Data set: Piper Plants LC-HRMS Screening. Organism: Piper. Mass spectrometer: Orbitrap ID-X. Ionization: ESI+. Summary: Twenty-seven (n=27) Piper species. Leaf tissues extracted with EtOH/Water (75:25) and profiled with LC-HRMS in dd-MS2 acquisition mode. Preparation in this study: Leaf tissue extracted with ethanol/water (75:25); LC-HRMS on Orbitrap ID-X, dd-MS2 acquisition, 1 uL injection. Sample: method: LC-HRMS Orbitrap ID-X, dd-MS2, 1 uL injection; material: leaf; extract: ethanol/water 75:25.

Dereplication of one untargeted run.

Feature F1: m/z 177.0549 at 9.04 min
55.934 = 261, 65.038 = 271 (C5H5+), 68.997 = 314 (C3HO2+), 71.013 = 120 (C3H3O2+), 77.038 = 142 (C6H5+), 78.046 = 353 (C6H6+•), 79.054 = 210 (C6H7+ (loss of C4H2O3)), 81.070 = 98, 89.038 = 394 (C7H5+ (loss of C3H4O3)), 91.054 = 577 (C7H7+ (loss of C3H2O3)), 93.033 = 210 (C6H5O+ (loss of C4H4O2)), 93.070 = 133 (C7H9+ (loss of C3O3)), 95.049 = 467 (C6H7O+ (loss of C4H2O2)), 103.054 = 999 (C8H7+ (loss of C2H2O3)), 105.033 = 512 (C7H5O+ (loss of C3H4O2)), 106.041 = 810 (C7H6O+•), 117.033 = 168 (C8H5O+ (loss of C2H4O2)), 117.070 = 99, 121.065 = 223 (C8H9O+ (loss of C2O2)), 131.049 = 78 (C9H7O+ (loss of CH2O2)), 134.036 = 120 (C8H6O2+•), 149.060 = 104 (C9H9O2+ (loss of CO))
Assignment: The ion is C10H9O3+.

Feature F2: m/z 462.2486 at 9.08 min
137.060 = 102 (C8H9O2+), 147.044 = 80 (C9H7O2+), 165.091 = 104 (C10H13O2+), 175.075 = 116 (C11H11O2+), 179.071 = 262 (C10H11O3+), 183.065 = 91 (C9H11O4+), 193.086 = 124 (C11H13O3+), 195.065 = 104 (C10H11O4+), 207.102 = 75 (C12H15O3+), 211.097 = 999 (C11H15O4+), 217.123 = 69 (C14H17O2+), 233.096 = 92 (C17H13O+), 251.070 = 101 (C16H11O3+), 255.102 = 160 (C16H15O3+), 265.123 = 134, 283.097 = 369, 284.105 = 177 (C17H16O4+•), 293.118 = 107, 297.150 = 89, 315.123 = 559 (C18H19O5+), 325.144 = 220, 357.170 = 114 (C21H25O5+)
Assignment: C25H36NO7+; most likely C25H32O7 as [M+NH4]+. No structure assigned.

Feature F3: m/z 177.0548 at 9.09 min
53.939 = 181, 55.935 = 910, 65.039 = 228 (C5H5+), 68.997 = 282 (C3HO2+), 71.013 = 122 (C3H3O2+), 72.937 = 196, 78.047 = 365 (C6H6+•), 79.055 = 216 (C6H7+ (loss of C4H2O3)), 89.039 = 478 (C7H5+ (loss of C3H4O3)), 90.948 = 175, 91.055 = 696 (C7H7+ (loss of C3H2O3)), 93.034 = 217 (C6H5O+ (loss of C4H4O2)), 93.070 = 135 (C7H9+ (loss of C3O3)), 95.050 = 488 (C6H7O+ (loss of C4H2O2)), 103.055 = 999 (C8H7+ (loss of C2H2O3)), 105.034 = 519 (C7H5O+ (loss of C3H4O2)), 106.042 = 835 (C7H6O+•), 117.034 = 169 (C8H5O+ (loss of C2H4O2)), 117.071 = 122, 121.066 = 240 (C8H9O+ (loss of C2O2)), 128.951 = 123, 134.037 = 156
Assignment: The ion is C10H9O3+. Possibly formed in the source.

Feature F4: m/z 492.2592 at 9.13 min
88.075 = 112, 165.091 = 137 (C10H13O2+), 167.070 = 115 (C9H11O3+), 179.070 = 280 (C10H11O3+), 193.086 = 195 (C11H13O3+), 195.066 = 129 (C10H11O4+), 205.086 = 177 (C12H13O3+), 211.097 = 999 (C11H15O4+), 231.102 = 134 (C14H15O3+), 247.133 = 101 (C15H19O3+), 263.106 = 125 (C18H15O2+), 281.081 = 174, 285.113 = 224 (C17H17O4+), 295.133 = 182, 311.127 = 101, 313.107 = 800, 314.115 = 154 (C18H18O5+•), 323.127 = 162, 327.158 = 104 (C20H23O4+), 345.133 = 533 (C19H21O6+), 355.154 = 245, 387.182 = 121 (C25H25NO3+•)
Assignment: C26H38NO8+; most likely C26H34O8 as [M+NH4]+. No structure assigned.

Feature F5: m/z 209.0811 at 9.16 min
55.018 = 72 (C3H3O+), 65.038 = 139 (C5H5+), 68.997 = 199 (C3HO2+), 71.013 = 94 (C3H3O2+), 78.046 = 227 (C6H6+•), 79.054 = 227 (C6H7+), 81.070 = 106 (C6H9+), 89.038 = 251 (C7H5+), 91.054 = 881 (C7H7+), 93.033 = 185 (C6H5O+), 93.070 = 251 (C7H9+), 95.049 = 614 (C6H7O+), 103.054 = 999 (C8H7+), 105.033 = 767 (C7H5O+), 106.041 = 921 (C7H6O+•), 107.049 = 57 (C7H7O+), 117.034 = 146 (C8H5O+ (loss of C3H8O3)), 119.049 = 145 (C8H7O+ (loss of C3H6O3)), 121.065 = 558 (C8H9O+ (loss of C3H4O3)), 131.049 = 103 (C9H7O+ (loss of C2H6O3)), 134.036 = 131 (C8H6O2+•), 149.060 = 275 (C9H9O2+ (loss of C2H4O2))
Assignment: The ion is C11H13O4+. Possibly formed in the source.

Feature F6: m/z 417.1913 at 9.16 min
103.054 = 239 (C8H7+), 121.065 = 514 (C8H9O+), 149.060 = 730 (C9H9O2+), 163.039 = 269 (C9H7O3+), 167.070 = 394 (C9H11O3+), 177.055 = 999 (C10H9O3+), 181.086 = 796 (C10H13O3+), 183.065 = 759 (C9H11O4+), 189.091 = 392 (C12H13O2+), 193.086 = 339 (C11H13O3+), 194.094 = 250 (C11H14O3+•), 208.073 = 264 (C11H12O4+•), 208.109 = 391 (C12H16O3+•), 209.081 = 810 (C11H13O4+), 209.117 = 902 (C12H17O3+), 216.115 = 382 (C14H16O2+•), 217.086 = 344 (C13H13O3+), 221.081 = 381 (C12H13O4+), 234.089 = 396 (C13H14O4+•), 249.112 = 347 (C14H17O4+), 361.128 = 314 (C19H21O7+ (loss of C4H8)), 376.151 = 259 (C20H24O7+•)
Assignment: C23H29O7+; most likely C23H28O7 as [M+H]+. No structure assigned.

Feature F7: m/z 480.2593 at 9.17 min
103.054 = 72 (C8H7+), 106.041 = 66, 119.049 = 57 (C8H7O+), 121.065 = 208 (C8H9O+), 131.049 = 41 (C9H7O+), 149.060 = 316 (C9H9O2+), 177.055 = 887 (C10H9O3+), 181.086 = 61 (C10H13O3+), 183.065 = 98 (C9H11O4+), 208.110 = 40, 209.081 = 999 (C11H13O4+), 209.117 = 64 (C12H17O3+), 216.114 = 42, 247.133 = 50 (C15H19O3+), 376.152 = 43
Assignment: C25H38NO8+; most likely C25H34O8 as [M+NH4]+. No structure assigned.

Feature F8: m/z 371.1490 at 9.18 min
91.054 = 105 (C7H7+), 119.049 = 398 (C8H7O+), 131.086 = 91 (C10H11+), 133.065 = 219 (C9H9O+), 145.065 = 83 (C10H9O+), 147.044 = 999 (C9H7O2+), 159.081 = 597 (C11H11O+), 161.060 = 165 (C10H9O2+), 165.055 = 492 (C9H9O3+), 176.047 = 257 (C10H8O3+•), 177.055 = 90 (C10H9O3+), 178.063 = 416 (C10H10O3+•), 179.071 = 358 (C10H11O3+), 187.076 = 450 (C12H11O2+), 190.063 = 153 (C11H10O3+•), 191.070 = 364 (C11H11O3+), 192.078 = 228 (C11H12O3+•), 204.078 = 136 (C12H12O3+•), 219.102 = 120 (C13H15O3+), 269.081 = 102 (C16H13O4+), 315.087 = 179 (C17H15O6+ (loss of C4H8)), 330.110 = 363 (C18H18O6+•)
Assignment: The ion is C21H23O6+.

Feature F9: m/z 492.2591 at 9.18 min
165.091 = 134 (C10H13O2+), 167.070 = 120 (C9H11O3+), 179.070 = 268 (C10H11O3+), 193.086 = 153 (C11H13O3+), 195.065 = 104 (C10H11O4+), 205.086 = 149 (C12H13O3+), 207.066 = 286 (C11H11O4+), 211.097 = 999 (C11H15O4+), 225.076 = 279 (C11H13O5+), 231.102 = 113 (C14H15O3+), 263.108 = 114, 281.081 = 161, 285.112 = 233 (C17H17O4+), 287.092 = 112 (C16H15O5+), 295.134 = 208, 313.107 = 682, 314.115 = 205 (C18H18O5+•), 323.127 = 158, 327.159 = 105 (C20H23O4+), 345.133 = 472 (C19H21O6+), 355.154 = 163, 387.179 = 121 (C22H27O6+)
Assignment: C26H38NO8+; most likely C26H34O8 as [M+NH4]+. No structure assigned.

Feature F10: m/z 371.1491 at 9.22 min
91.054 = 84 (C7H7+), 119.049 = 290 (C8H7O+), 133.065 = 123 (C9H9O+), 135.044 = 87 (C8H7O2+), 147.044 = 999 (C9H7O2+), 151.039 = 70 (C8H7O3+), 159.081 = 344 (C11H11O+), 161.060 = 94 (C10H9O2+), 165.055 = 288 (C9H9O3+), 176.047 = 127 (C10H8O3+•), 178.063 = 251 (C10H10O3+•), 179.035 = 101 (C9H7O4+), 179.071 = 202 (C10H11O3+), 187.076 = 229 (C12H11O2+), 190.063 = 64, 191.071 = 204 (C11H11O3+), 192.079 = 128 (C11H12O3+•), 193.086 = 65 (C11H13O3+), 204.079 = 83, 219.102 = 62 (C13H15O3+), 315.088 = 113, 330.111 = 221
Assignment: C21H23O6+; most likely C21H22O6 as [M+H]+. No structure assigned.
Ranked candidates for C21H22O6 [M+H]+: C=CCOc1cc2c(cc1OC)C(C)C(c1cc(OC)c3c(c1)OCO3)O2: 4% | C=CCC12C=C(OC)C(=O)C=C1OC(c1cc(OC)c3c(c1)OCO3)C2C: 4% | C=CCC12C=C(OC)C(=O)C(C1=O)C(c1cc(OC)c3c(c1)OCO3)C2C: 4% | not listed: 88%

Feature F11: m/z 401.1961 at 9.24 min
135.081 = 137 (C9H11O+), 139.075 = 75 (C8H11O2+), 151.075 = 166 (C9H11O2+), 154.062 = 137 (C8H10O3+•), 163.075 = 403 (C10H11O2+), 167.070 = 636 (C9H11O3+), 177.091 = 77 (C11H13O2+), 179.034 = 89 (C9H7O4+), 179.070 = 579 (C10H11O3+), 180.078 = 85, 181.050 = 353 (C9H9O4+), 181.086 = 277 (C10H13O3+), 187.076 = 80 (C12H11O2+), 195.102 = 999 (C11H15O3+), 201.091 = 91 (C13H13O2+), 207.101 = 77 (C12H15O3+), 219.102 = 160 (C13H15O3+), 233.117 = 75 (C14H17O3+), 285.115 = 92, 313.109 = 200, 323.128 = 90 (C20H19O4+ (loss of C3H10O2)), 328.131 = 149 (C19H20O5+•)
Assignment: The ion is C23H29O6+.

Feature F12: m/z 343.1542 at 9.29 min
91.054 = 71 (C7H7+), 93.070 = 101 (C7H9+), 103.054 = 191 (C8H7+), 105.070 = 124 (C8H9+), 107.049 = 130 (C7H7O+), 119.049 = 40, 121.065 = 666 (C8H9O+), 125.023 = 147 (C6H5O3+), 131.049 = 94 (C9H7O+), 133.065 = 127 (C9H9O+), 135.044 = 333 (C8H7O2+), 137.060 = 138 (C8H9O2+), 140.047 = 999 (C7H8O3+•), 143.086 = 72 (C11H11+), 149.060 = 717 (C9H9O2+), 151.075 = 91 (C9H11O2+), 153.055 = 176 (C8H9O3+), 163.075 = 86 (C10H11O2+), 171.081 = 56 (C12H11O+), 175.076 = 44 (C11H11O2+), 181.086 = 112 (C10H13O3+), 189.091 = 69 (C12H13O2+)
Assignment: The ion is C20H23O5+.

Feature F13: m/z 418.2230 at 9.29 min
93.069 = 45 (C7H9+), 103.054 = 56 (C8H7+), 121.065 = 442 (C8H9O+), 135.081 = 49 (C9H11O+), 137.060 = 203 (C8H9O2+), 140.047 = 516 (C7H8O3+•), 147.044 = 81 (C9H7O2+), 149.060 = 882 (C9H9O2+), 151.075 = 128 (C9H11O2+), 153.054 = 185 (C8H9O3+), 163.075 = 103 (C10H11O2+), 165.055 = 228 (C9H9O3+), 167.070 = 52 (C9H11O3+), 170.057 = 102 (C8H10O4+•), 171.081 = 74 (C12H11O+), 179.071 = 240 (C10H11O3+), 181.086 = 999 (C10H13O3+), 189.091 = 208 (C12H13O2+), 193.086 = 321 (C11H13O3+), 203.107 = 155 (C13H15O2+), 209.081 = 89 (C11H13O4+), 217.087 = 45 (C13H13O3+)
Assignment: C23H32NO6+; most likely C23H28O6 as [M+NH4]+. No structure assigned.

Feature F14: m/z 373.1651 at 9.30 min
91.054 = 128 (C7H7+), 103.054 = 158 (C8H7+), 107.049 = 101 (C7H7O+), 109.065 = 113 (C7H9O+), 119.049 = 169 (C8H7O+), 121.065 = 679 (C8H9O+), 125.023 = 120 (C6H5O3+), 135.081 = 129 (C9H11O+), 137.060 = 382 (C8H9O2+), 140.047 = 999 (C7H8O3+•), 143.086 = 118 (C11H11+), 147.044 = 229 (C9H7O2+), 149.060 = 761 (C9H9O2+), 151.076 = 176 (C9H11O2+), 153.055 = 222 (C8H9O3+), 155.034 = 105 (C7H7O4+), 165.055 = 325 (C9H9O3+), 170.058 = 505 (C8H10O4+•), 175.075 = 111 (C11H11O2+), 179.070 = 321 (C10H11O3+), 181.086 = 291 (C10H13O3+), 189.091 = 214 (C12H13O2+)
Assignment: The ion is C21H25O6+.

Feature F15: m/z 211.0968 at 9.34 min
55.054 = 38, 67.054 = 48 (C5H7+), 68.997 = 30, 79.054 = 54 (C6H7+), 81.034 = 45 (C5H5O+), 91.054 = 600 (C7H7+), 94.041 = 37, 95.049 = 48 (C6H7O+), 95.085 = 36, 105.070 = 39, 109.028 = 269 (C6H5O2+), 119.049 = 654 (C8H7O+ (loss of C3H8O3)), 123.044 = 47 (C7H7O2+ (loss of C4H8O2)), 137.023 = 72 (C7H5O3+ (loss of C4H10O)), 137.060 = 115 (C8H9O2+ (loss of C3H6O2)), 147.044 = 228 (C9H7O2+ (loss of C2H8O2)), 151.075 = 46 (C9H11O2+ (loss of C2H4O2)), 155.034 = 999 (C7H7O4+ (loss of C4H8)), 170.058 = 400 (C8H10O4+•)
Assignment: The ion is C11H15O4+.

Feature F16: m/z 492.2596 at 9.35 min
147.044 = 116 (C9H7O2+), 149.060 = 49 (C9H9O2+), 161.060 = 75 (C10H9O2+), 163.039 = 77 (C9H7O3+), 163.076 = 179 (C10H11O2+), 165.091 = 184 (C10H13O2+), 167.070 = 94 (C9H11O3+), 179.071 = 440 (C10H11O3+), 181.087 = 54 (C10H13O3+), 183.065 = 161 (C9H11O4+), 193.086 = 535 (C11H13O3+), 195.065 = 51 (C10H11O4+), 195.102 = 276 (C11H15O3+), 196.073 = 63, 197.082 = 126 (C10H13O4+), 209.081 = 56 (C11H13O4+), 211.097 = 999 (C11H15O4+), 235.096 = 74 (C13H15O4+), 237.113 = 158 (C13H17O4+), 295.134 = 83, 314.114 = 51, 355.155 = 110
Assignment: C26H38NO8+; most likely C26H34O8 as [M+NH4]+. No structure assigned.

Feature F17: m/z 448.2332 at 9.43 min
109.065 = 85 (C7H9O+), 119.049 = 125 (C8H7O+), 135.081 = 93 (C9H11O+), 137.060 = 133 (C8H9O2+), 147.044 = 268 (C9H7O2+), 151.075 = 99 (C9H11O2+), 154.062 = 471 (C8H10O3+•), 159.081 = 79 (C11H11O+), 163.075 = 424 (C10H11O2+), 165.055 = 396 (C9H9O3+), 167.070 = 142 (C9H11O3+), 170.058 = 999 (C8H10O4+•), 179.070 = 683 (C10H11O3+), 187.076 = 262 (C12H11O2+), 193.086 = 198 (C11H13O3+), 195.102 = 227 (C11H15O3+), 201.091 = 223 (C13H13O2+), 209.081 = 175 (C11H13O4+), 211.097 = 195 (C11H15O4+), 217.087 = 140 (C13H13O3+), 233.118 = 102 (C14H17O3+), 285.113 = 86
Assignment: The ion is C24H34NO7+.

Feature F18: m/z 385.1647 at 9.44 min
121.065 = 91 (C8H9O+), 133.065 = 109 (C9H9O+), 139.076 = 113 (C8H11O2+), 161.060 = 114 (C10H9O2+), 165.055 = 822 (C9H9O3+), 167.070 = 322 (C9H11O3+), 173.060 = 200 (C11H9O2+), 173.096 = 235 (C12H13O+), 176.047 = 184 (C10H8O3+•), 177.055 = 112 (C10H9O3+), 179.070 = 999 (C10H11O3+), 181.086 = 195 (C10H13O3+), 187.076 = 292 (C12H11O2+), 192.078 = 122 (C11H12O3+•), 201.091 = 607 (C13H13O2+), 203.070 = 102 (C12H11O3+), 205.086 = 107 (C12H13O3+), 217.086 = 298 (C13H13O3+), 218.094 = 215 (C13H14O3+•), 231.102 = 97 (C14H15O3+), 233.118 = 162 (C14H17O3+), 312.099 = 112 (C18H16O5+•)
Assignment: The ion is C22H25O6+.

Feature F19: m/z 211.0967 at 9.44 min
81.034 = 41 (C5H5O+), 91.054 = 474 (C7H7+), 109.028 = 286 (C6H5O2+), 119.049 = 401 (C8H7O+ (loss of C3H8O3)), 137.023 = 68 (C7H5O3+ (loss of C4H10O)), 137.060 = 40, 147.044 = 108 (C9H7O2+ (loss of C2H8O2)), 155.034 = 999 (C7H7O4+ (loss of C4H8)), 170.057 = 337 (C8H10O4+•)
Assignment: The ion is C11H15O4+. May be an in-source fragment of F17.

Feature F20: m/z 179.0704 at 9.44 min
55.934 = 196, 57.033 = 36, 65.038 = 88 (C5H5+), 79.054 = 60 (C6H7+), 91.054 = 999 (C7H7+ (loss of C3H4O3)), 93.070 = 63 (C7H9+ (loss of C3H2O3)), 95.049 = 138 (C6H7O+ (loss of C4H4O2)), 103.054 = 70 (C8H7+ (loss of C2H4O3)), 105.070 = 36, 107.049 = 63 (C7H7O+ (loss of C3H4O2)), 108.057 = 60, 117.070 = 35, 119.049 = 348 (C8H7O+ (loss of C2H4O2)), 121.065 = 206 (C8H9O+ (loss of C2H2O2)), 128.951 = 31, 133.065 = 40, 136.052 = 79, 138.068 = 37, 147.044 = 93 (C9H7O2+ (loss of CH4O)), 147.080 = 32, 149.060 = 32, 151.076 = 175 (C9H11O2+ (loss of CO))
Assignment: The ion is C10H11O3+. May be an in-source fragment of F17.

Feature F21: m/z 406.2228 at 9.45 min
91.054 = 42 (C7H7+), 119.049 = 264 (C8H7O+), 147.044 = 530 (C9H7O2+), 151.076 = 182 (C9H11O2+), 155.034 = 89 (C7H7O4+), 165.091 = 45 (C10H13O2+), 170.058 = 999 (C8H10O4+•), 177.091 = 70 (C11H13O2+), 179.071 = 598 (C10H11O3+), 179.107 = 174 (C11H15O2+), 181.086 = 62 (C10H13O3+), 191.107 = 37, 193.086 = 48 (C11H13O3+), 197.081 = 88 (C10H13O4+), 211.097 = 97 (C11H15O4+), 221.118 = 52 (C13H17O3+)
Assignment: The ion is C22H32NO6+.

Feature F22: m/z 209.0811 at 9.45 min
57.033 = 323 (C3H5O+), 78.046 = 95, 79.054 = 197 (C6H7+), 81.070 = 136 (C6H9+), 89.038 = 116 (C7H5+), 91.054 = 649 (C7H7+), 93.070 = 140 (C7H9+), 95.049 = 292 (C6H7O+), 103.054 = 407 (C8H7+), 105.033 = 273 (C7H5O+), 105.070 = 93 (C8H9+), 106.041 = 376 (C7H6O+•), 107.049 = 103 (C7H7O+), 109.065 = 777 (C7H9O+), 117.960 = 137, 119.049 = 174 (C8H7O+ (loss of C3H6O3)), 121.065 = 341 (C8H9O+ (loss of C3H4O3)), 123.080 = 109 (C8H11O+ (loss of C3H2O3)), 133.065 = 106 (C9H9O+ (loss of C2H4O3)), 137.060 = 999 (C8H9O2+ (loss of C3H4O2)), 149.060 = 154 (C9H9O2+ (loss of C2H4O2)), 151.076 = 134 (C9H11O2+ (loss of C2H2O2))
Assignment: The ion is C11H13O4+.

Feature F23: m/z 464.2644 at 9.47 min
119.049 = 184 (C8H7O+), 123.116 = 36, 135.081 = 61 (C9H11O+), 147.044 = 605 (C9H7O2+), 151.076 = 125 (C9H11O2+), 155.033 = 56 (C7H7O4+), 170.058 = 988 (C8H10O4+•), 178.098 = 40, 179.071 = 999 (C10H11O3+), 181.087 = 128 (C10H13O3+), 187.076 = 45 (C12H11O2+), 193.085 = 80 (C11H13O3+), 194.094 = 184 (C11H14O3+•), 195.101 = 63 (C11H15O3+), 197.082 = 72, 205.122 = 54 (C13H17O2+), 207.103 = 63, 209.118 = 533 (C12H17O3+), 211.097 = 374 (C11H15O4+), 219.102 = 51 (C13H15O3+), 313.111 = 66, 369.174 = 43
Assignment: C25H38NO7+; most likely C25H34O7 as [M+NH4]+. No structure assigned.

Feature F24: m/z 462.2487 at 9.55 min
137.059 = 86 (C8H9O2+), 137.096 = 62 (C9H13O+), 147.044 = 136 (C9H7O2+), 151.076 = 54 (C9H11O2+), 163.039 = 53 (C9H7O3+), 163.075 = 70 (C10H11O2+), 165.091 = 279 (C10H13O2+), 167.070 = 269 (C9H11O3+), 179.070 = 361 (C10H11O3+), 183.065 = 191 (C9H11O4+), 193.086 = 396 (C11H13O3+), 195.065 = 69 (C10H11O4+), 205.086 = 65 (C12H13O3+), 207.102 = 235 (C12H15O3+), 211.097 = 999 (C11H15O4+), 247.097 = 154 (C14H15O4+), 265.122 = 100, 284.105 = 85, 293.118 = 98, 297.150 = 68, 315.123 = 76 (C18H19O5+), 325.143 = 125
Assignment: C25H36NO7+; most likely C25H32O7 as [M+NH4]+. No structure assigned.

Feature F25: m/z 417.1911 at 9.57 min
85.028 = 171 (C4H5O2+), 93.070 = 196 (C7H9+), 95.086 = 200 (C7H11+), 133.065 = 259 (C9H9O+), 137.060 = 269 (C8H9O2+), 137.096 = 371 (C9H13O+), 147.044 = 366 (C9H7O2+), 151.075 = 165 (C9H11O2+), 161.060 = 161 (C10H9O2+), 163.039 = 182 (C9H7O3+), 165.091 = 528 (C10H13O2+), 167.070 = 486 (C9H11O3+), 175.076 = 221 (C11H11O2+), 179.070 = 417 (C10H11O3+), 183.065 = 385 (C9H11O4+), 193.086 = 277 (C11H13O3+), 196.073 = 154 (C10H12O4+•), 207.102 = 240 (C12H15O3+), 211.097 = 631 (C11H15O4+), 221.081 = 174 (C12H13O4+), 247.096 = 999 (C14H15O4+), 284.104 = 150 (C17H16O4+•)
Assignment: C23H29O7+; most likely C23H28O7 as [M+H]+. No structure assigned.
